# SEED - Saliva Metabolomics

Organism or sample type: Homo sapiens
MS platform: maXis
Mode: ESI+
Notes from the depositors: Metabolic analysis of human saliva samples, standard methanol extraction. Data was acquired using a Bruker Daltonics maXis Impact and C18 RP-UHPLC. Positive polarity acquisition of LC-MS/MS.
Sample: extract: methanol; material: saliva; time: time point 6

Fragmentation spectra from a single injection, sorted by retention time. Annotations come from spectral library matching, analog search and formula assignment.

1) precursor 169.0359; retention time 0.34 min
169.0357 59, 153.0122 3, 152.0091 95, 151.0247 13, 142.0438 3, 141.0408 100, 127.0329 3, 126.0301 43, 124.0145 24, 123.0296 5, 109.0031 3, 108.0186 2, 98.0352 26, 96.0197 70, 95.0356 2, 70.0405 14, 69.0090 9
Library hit: Uric acid; C5H4N4O3; [M+H]+; O=c1[nH]c(=O)c2[nH]c(=O)[nH]c2[nH]1. Isomers are not excluded.

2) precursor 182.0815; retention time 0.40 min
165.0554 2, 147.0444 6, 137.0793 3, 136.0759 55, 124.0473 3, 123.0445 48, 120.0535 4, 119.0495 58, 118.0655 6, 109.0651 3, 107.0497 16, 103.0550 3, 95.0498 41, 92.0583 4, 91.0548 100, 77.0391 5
Diagnostic: 91.0548 benzyl/tropylium. Neutral formula C9H11NO3 ([M+H]+); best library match Tyrosine, SMILES NC(Cc1ccc(O)cc1)C(=O)O.

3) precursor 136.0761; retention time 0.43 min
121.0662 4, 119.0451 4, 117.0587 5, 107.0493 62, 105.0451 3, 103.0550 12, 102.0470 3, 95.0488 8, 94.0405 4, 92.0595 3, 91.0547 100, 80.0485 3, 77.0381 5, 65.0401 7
Composition C8H10NO+; not identified further. Possibly formed in the source.

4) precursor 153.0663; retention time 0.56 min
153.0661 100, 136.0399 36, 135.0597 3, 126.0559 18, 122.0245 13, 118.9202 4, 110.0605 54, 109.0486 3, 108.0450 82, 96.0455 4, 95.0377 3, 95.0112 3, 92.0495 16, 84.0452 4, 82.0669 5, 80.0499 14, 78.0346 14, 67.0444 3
Neutral losses: H3N (ammonia) to 136.0399. C7H8N2O2, [M+H]+: N1-Methyl-2-pyridone-5-carboxamide or an isomer (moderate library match). Cn1cc(C(=N)O)ccc1=O

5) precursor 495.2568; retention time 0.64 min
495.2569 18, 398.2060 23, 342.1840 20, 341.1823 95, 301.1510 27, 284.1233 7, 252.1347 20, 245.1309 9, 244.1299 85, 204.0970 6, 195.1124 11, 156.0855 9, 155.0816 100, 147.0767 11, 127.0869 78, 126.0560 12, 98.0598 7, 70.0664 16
Main product ions: 398.2060 C17H28N5O6+, 301.1510 C12H21N4O5+, 252.1347 C12H18N3O3+, 244.1299 C10H18N3O4+, 155.0816 C7H11N2O2+, 127.0869 C6H11N2O+. C22H35N6O7+; most likely C22H34N6O7 as [M+H]+. No structure assigned.
Chance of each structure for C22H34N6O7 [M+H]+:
  NCC(=O)N1CCCC1C(=O)N1CCCC1C(=O)N1CCCC1C(=O)NC(CCC(N)=O)C(=O)O (in silico), p=23%
  not listed, p=77%

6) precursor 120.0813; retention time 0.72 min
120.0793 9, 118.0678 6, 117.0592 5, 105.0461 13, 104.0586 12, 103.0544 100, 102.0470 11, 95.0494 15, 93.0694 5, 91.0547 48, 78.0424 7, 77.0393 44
Composition C8H10N+; not identified further.

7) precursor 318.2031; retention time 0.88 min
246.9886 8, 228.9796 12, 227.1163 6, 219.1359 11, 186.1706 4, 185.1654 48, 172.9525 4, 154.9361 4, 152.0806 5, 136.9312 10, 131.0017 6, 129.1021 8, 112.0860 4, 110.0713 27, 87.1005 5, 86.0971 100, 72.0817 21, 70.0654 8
C14H28N3O5+; most likely C14H27N3O5 as [M+H]+. No structure assigned.

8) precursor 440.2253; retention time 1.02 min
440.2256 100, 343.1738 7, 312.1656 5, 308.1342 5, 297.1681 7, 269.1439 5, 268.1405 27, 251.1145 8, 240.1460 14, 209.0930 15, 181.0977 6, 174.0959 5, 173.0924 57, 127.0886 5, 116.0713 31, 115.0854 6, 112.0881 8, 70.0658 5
C18H30N7O6+; most likely C18H29N7O6 as [M+H]+. No structure assigned.
Chance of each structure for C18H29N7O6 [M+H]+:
  N=C(N)NCCCC(NC(=O)C1CCC(=O)N1)C(=O)NCC(=O)N1CCCC1C(=O)O (in silico), p=21%
  not listed, p=79%

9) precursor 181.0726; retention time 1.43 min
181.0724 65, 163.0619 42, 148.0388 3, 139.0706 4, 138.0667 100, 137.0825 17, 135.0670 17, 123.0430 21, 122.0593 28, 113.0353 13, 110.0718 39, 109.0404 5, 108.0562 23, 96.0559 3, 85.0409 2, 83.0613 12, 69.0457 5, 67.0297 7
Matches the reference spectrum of Theobromine. Formula C7H8N4O2, ion [M+H]+, structure Cn1cnc2c1c(=O)[nH]c(=O)n2C. Isomers are not excluded.

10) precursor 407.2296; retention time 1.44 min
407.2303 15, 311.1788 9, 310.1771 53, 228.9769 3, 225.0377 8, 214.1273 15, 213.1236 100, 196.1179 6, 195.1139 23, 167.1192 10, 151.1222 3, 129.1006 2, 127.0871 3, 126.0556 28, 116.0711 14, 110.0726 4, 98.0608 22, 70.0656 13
Peaks explained: 310.1771 C15H24N3O4+, 213.1236 C10H17N2O3+. C20H31N4O5+; most likely C20H30N4O5 as [M+H]+. No structure assigned.
Chance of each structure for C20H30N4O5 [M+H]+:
  O=C(O)C1CCCN1C(=O)C1CCCN1C(=O)C1CCCN1C(=O)C1CCCN1 (in silico), p=22%
  O=C(OC(=O)C1CCCN1C(=O)C1CCCN1)C1CCCN1C(=O)C1CCCN1, p=4%
  not listed, p=74%

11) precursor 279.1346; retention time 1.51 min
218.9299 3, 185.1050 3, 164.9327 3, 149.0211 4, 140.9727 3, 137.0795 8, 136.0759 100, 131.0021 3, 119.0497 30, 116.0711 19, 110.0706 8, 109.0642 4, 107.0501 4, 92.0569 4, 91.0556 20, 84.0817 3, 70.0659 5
Fragments: 136.0759 C8H10NO+, 119.0497 C8H7O+, 91.0556 C7H7+. tyrosyl-proline, NC(Cc1ccc(O)cc1)C(=O)N1CCCC1C(=O)O or a close isomer (C14H18N2O4, [M+H]+).
Chance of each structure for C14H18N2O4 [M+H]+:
  tyrosyl-proline, NC(Cc1ccc(O)cc1)C(=O)N1CCCC1C(=O)O, p=93%
  not listed, p=7%

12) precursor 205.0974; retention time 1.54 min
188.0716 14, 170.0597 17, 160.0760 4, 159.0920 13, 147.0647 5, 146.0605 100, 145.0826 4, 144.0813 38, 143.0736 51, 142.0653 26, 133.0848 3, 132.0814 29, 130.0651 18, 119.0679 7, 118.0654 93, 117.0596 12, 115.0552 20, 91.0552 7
Assigned ions: 146.0605 C9H8NO+, 144.0813 C10H10N+, 142.0653 C10H8N+, 132.0814 C9H10N+, 118.0654 C8H8N+, 115.0552 C9H7+. Neutral formula C11H12N2O2 ([M+H]+); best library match Tryptophan, SMILES c1cccc2c(CC(N)C(=O)O)c[nH]c12. No standard was run, so an isomer is possible.

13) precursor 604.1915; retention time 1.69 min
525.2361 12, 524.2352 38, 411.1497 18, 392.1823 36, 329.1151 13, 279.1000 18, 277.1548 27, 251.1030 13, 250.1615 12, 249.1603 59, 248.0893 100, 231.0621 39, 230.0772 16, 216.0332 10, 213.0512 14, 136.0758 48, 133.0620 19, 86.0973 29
Unknown.

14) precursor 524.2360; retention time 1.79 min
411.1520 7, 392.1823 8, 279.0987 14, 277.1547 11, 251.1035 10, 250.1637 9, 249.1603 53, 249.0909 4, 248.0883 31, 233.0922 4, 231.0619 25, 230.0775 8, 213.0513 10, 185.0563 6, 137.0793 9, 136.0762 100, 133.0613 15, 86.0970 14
Assigned ions: 249.1603 C14H21N2O2+, 248.0883 C8H14N3O6+, 136.0762 C8H10NO+. C23H34N5O9+; most likely C23H33N5O9 as [M+H]+. No structure assigned.

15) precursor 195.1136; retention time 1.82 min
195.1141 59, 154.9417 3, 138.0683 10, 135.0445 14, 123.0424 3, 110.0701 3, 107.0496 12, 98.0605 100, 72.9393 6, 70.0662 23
Assigned ions: 135.0445 C8H7O2+, 107.0496 C7H7O+, 98.0605 C5H8NO+, 70.0662 C4H8N+. Composition C10H15N2O2+; not identified further.

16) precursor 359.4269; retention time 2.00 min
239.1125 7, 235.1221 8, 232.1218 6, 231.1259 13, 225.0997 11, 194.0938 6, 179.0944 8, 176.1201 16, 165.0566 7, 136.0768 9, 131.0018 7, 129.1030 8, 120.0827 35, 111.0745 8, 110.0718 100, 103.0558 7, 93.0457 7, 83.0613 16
Not annotated.

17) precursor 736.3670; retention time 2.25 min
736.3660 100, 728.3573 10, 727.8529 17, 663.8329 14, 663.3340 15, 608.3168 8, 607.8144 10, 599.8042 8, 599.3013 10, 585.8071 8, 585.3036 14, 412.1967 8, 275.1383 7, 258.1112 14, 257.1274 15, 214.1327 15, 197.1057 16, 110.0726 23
Unassigned.

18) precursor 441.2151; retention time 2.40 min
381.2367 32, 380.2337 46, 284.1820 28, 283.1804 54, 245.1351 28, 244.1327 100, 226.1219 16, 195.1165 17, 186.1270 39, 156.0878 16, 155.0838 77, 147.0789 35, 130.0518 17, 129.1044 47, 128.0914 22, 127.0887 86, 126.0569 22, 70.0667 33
C18H29N6O7+; most likely C18H28N6O7 as [M+H]+. No structure assigned.
Chance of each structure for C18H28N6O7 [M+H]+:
  NC(=O)CCC(NC(=O)C1CCCN1C(=O)C1CCCN1C(=O)CNC(N)=O)C(=O)O (in silico), p=17%
  not listed, p=83%

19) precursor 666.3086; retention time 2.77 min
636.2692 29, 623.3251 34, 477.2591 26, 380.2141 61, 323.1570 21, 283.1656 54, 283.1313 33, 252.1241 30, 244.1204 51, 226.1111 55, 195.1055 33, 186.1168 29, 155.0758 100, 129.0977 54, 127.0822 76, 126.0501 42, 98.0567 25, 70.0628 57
Unknown.

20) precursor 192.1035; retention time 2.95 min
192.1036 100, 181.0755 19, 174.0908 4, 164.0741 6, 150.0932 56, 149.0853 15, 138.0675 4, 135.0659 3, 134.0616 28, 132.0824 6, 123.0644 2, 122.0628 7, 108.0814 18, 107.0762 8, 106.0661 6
Peaks explained: 150.0932 C9H12NO+, 134.0616 C8H8NO+, 108.0814 C7H10N+. Composition C11H14NO2+; not identified further. Likely class: Pyridines and derivatives.

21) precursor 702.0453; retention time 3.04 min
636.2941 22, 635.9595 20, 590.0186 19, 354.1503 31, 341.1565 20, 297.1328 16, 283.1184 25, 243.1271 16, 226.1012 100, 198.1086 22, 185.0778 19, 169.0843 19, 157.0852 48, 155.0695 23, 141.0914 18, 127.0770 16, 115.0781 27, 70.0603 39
Unassigned.

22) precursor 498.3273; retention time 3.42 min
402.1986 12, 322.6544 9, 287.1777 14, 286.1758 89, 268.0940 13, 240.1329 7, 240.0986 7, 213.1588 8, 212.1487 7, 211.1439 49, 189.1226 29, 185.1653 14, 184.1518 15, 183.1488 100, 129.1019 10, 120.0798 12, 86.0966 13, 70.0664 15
C24H44N5O6+; most likely C24H43N5O6 as [M+H]+. No structure assigned.

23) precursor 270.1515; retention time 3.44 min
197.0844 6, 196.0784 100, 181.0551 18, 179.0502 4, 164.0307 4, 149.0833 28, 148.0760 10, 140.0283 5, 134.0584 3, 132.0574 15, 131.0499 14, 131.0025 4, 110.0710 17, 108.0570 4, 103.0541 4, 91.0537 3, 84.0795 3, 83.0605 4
C14H24NO2S+; most likely C14H23NO2S as [M+H]+. No structure assigned.

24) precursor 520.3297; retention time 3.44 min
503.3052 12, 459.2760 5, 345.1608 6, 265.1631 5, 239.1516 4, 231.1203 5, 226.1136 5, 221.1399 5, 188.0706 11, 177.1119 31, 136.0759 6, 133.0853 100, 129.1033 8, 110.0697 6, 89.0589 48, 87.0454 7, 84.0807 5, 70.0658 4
Formula C22H46O12, ion [M+NH4]+. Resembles undecaethylene glycol (OCCOCCOCCOCCOCCOCCOCCOCCOCCOCCOCCO) but not peak for peak; possibly an isomer.

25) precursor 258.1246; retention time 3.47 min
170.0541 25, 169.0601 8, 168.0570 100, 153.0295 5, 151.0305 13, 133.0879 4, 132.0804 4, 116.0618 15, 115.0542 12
C13H21ClNO2+; most likely C13H20ClNO2 as [M+H]+. No structure assigned. Likely class: Benzene and substituted derivatives.
Chance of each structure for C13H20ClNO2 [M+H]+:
  CC(NC(C)(C)CO)C(O)c1cccc(Cl)c1, p=39%
  not listed, p=61%

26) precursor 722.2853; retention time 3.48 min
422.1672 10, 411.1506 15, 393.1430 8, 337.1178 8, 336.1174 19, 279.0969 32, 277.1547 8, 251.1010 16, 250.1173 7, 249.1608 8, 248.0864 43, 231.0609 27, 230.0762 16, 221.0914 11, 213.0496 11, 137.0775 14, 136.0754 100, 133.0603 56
Unassigned.

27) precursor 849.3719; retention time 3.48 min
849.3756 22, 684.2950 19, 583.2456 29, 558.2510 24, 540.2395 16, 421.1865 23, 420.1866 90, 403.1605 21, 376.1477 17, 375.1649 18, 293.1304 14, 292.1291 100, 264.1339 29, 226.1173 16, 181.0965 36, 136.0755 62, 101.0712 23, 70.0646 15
C41H53N8O12+; most likely C41H52N8O12 as [M+H]+. No structure assigned. Likely class: Polypeptides.
Chance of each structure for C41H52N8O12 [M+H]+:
  CC(O)C(NC(=O)C(Cc1ccc(O)cc1)NC(=O)C(CCC(N)=O)NC(=O)C(CCC(N)=O)NC(=O)C(N)Cc1ccc(O)cc1)C(=O)NC(Cc1ccccc1)C(=O)O (in silico), p=19%
  not listed, p=81%

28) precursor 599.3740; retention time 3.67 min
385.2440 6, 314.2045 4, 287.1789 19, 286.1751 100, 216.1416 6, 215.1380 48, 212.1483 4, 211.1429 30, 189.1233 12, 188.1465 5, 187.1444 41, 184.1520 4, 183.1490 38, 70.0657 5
C28H51N6O8+; most likely C28H50N6O8 as [M+H]+. No structure assigned. Likely class: Polypeptides.

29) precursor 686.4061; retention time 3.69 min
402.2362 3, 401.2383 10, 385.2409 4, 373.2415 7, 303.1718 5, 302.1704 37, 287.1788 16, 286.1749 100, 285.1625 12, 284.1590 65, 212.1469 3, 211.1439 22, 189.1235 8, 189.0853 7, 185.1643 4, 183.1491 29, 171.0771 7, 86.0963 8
Main product ions: 211.1439 C11H19N2O2+, 189.1235 C8H17N2O3+, 183.1491 C10H19N2O+, 86.0963 C5H12N+. C31H56N7O10+; most likely C31H55N7O10 as [M+H]+. No structure assigned. Likely class: Carboxylic acids and derivatives.
